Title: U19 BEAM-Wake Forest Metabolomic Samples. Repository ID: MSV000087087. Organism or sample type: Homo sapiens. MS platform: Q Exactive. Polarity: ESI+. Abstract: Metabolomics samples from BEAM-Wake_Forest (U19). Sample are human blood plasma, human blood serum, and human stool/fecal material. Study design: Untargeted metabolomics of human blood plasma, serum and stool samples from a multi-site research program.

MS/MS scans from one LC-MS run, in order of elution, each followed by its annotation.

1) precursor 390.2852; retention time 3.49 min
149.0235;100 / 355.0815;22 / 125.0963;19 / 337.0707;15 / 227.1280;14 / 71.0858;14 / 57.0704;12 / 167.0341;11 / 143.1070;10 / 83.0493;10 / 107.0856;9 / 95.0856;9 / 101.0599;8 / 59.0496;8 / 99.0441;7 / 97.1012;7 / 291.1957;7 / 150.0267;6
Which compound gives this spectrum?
Composition C20H40NO6+; not identified further. Estimated probability 0.93.
Fragment ions: 291.1957: C18H27O3+ loss of C2H13NO3 | 167.0341: C8H7O4+ | 149.0235: C8H5O3+ | 143.1070: C8H15O2+ | 125.0963: C8H13O+ | 107.0856: C8H11+ | 101.0599: C5H9O2+ | 99.0441: C5H7O2+ | 97.1012: C7H13+ | 95.0856: C7H11+ | 83.0493: C5H7O+ | 71.0858: C5H11+ | 59.0496: C3H7O+ | 57.0704: C4H9+

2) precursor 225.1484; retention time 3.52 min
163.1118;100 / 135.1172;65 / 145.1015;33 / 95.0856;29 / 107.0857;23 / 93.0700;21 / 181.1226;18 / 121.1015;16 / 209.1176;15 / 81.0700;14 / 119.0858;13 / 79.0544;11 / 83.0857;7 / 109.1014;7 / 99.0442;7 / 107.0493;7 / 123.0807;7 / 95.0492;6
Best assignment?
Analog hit: Dihydroactinidiolide | CC1(C)CCCC2(C)OC(=O)C=C12 | [M+H]+ | delta +44.0262 | +C2H4O. So [M+H]+ of C13H20O3. Treat the relationship as a lead only.
Fragment ions: 181.1226: C11H17O2+ loss of C2H4O | 163.1118: C11H15O+ loss of C2H6O2 | 145.1015: C11H13+ loss of C2H8O3 | 135.1172: C10H15+ loss of C3H6O3 | 123.0807: C8H11O+ | 121.1015: C9H13+ | 119.0858: C9H11+ | 109.1014: C8H13+ | 107.0857: C8H11+ | 107.0493: C7H7O+ | 99.0442: C5H7O2+ | 95.0856: C7H11+ | 95.0492: C6H7O+ | 93.0700: C7H9+ | 81.0700: C6H9+ | 79.0544: C6H7+

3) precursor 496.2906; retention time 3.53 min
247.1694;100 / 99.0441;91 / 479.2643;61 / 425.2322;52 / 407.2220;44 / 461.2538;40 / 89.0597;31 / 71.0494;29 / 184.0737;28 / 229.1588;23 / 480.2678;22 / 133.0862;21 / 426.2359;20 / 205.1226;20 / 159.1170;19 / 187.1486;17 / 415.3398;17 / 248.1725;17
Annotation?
Composition C26H42NO8+; not identified further. Estimated probability 0.94.
Fragment ions: 479.2643: C26H39O8+ loss of NH3 | 461.2538: C26H37O7+ loss of H2O + NH3 | 425.2322: C26H33O5+ loss of H9NO3 | 407.2220: C26H31O4+ loss of H11NO4 | 247.1694: C16H23O2+ | 229.1588: C16H21O+ | 205.1226: C13H17O2+ | 187.1486: C14H19+ | 184.0737: C9H12O4+• | 159.1170: C12H15+ | 133.0862: C6H13O3+ | 99.0441: C5H7O2+ | 89.0597: C4H9O2+ | 71.0494: C4H7O+

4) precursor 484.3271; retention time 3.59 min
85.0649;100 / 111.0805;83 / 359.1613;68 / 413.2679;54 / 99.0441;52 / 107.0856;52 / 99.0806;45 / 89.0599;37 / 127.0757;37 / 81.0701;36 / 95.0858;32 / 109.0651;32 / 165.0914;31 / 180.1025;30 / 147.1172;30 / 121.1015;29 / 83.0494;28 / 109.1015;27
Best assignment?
Composition C26H46NO7+; not identified further. Estimated probability 0.99.
Fragment ions: 180.1025: C10H14NO2+ | 165.0914: C10H13O2+ | 147.1172: C11H15+ | 127.0757: C7H11O2+ | 121.1015: C9H13+ | 111.0805: C7H11O+ | 109.1015: C8H13+ | 109.0651: C7H9O+ | 107.0856: C8H11+ | 99.0806: C6H11O+ | 99.0441: C5H7O2+ | 95.0858: C7H11+ | 85.0649: C5H9O+ | 83.0494: C5H7O+ | 81.0701: C6H9+

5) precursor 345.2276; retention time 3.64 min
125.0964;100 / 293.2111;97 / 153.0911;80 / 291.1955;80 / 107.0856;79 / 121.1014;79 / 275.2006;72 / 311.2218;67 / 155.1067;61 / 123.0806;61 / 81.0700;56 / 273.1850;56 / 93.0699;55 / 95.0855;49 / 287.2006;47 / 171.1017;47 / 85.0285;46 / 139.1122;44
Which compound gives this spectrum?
Composition C18H33O6+; not identified further. Estimated probability 0.99.
Fragment ions: 291.1955: C18H27O3+ loss of 3 H2O | 273.1850: C18H25O2+ loss of H8O4 | 171.1017: C9H15O3+ | 155.1067: C9H15O2+ | 153.0911: C9H13O2+ | 139.1122: C9H15O+ | 125.0964: C8H13O+ | 123.0806: C8H11O+ | 121.1014: C9H13+ | 107.0856: C8H11+ | 95.0855: C7H11+ | 93.0699: C7H9+ | 85.0285: C4H5O2+ | 81.0700: C6H9+
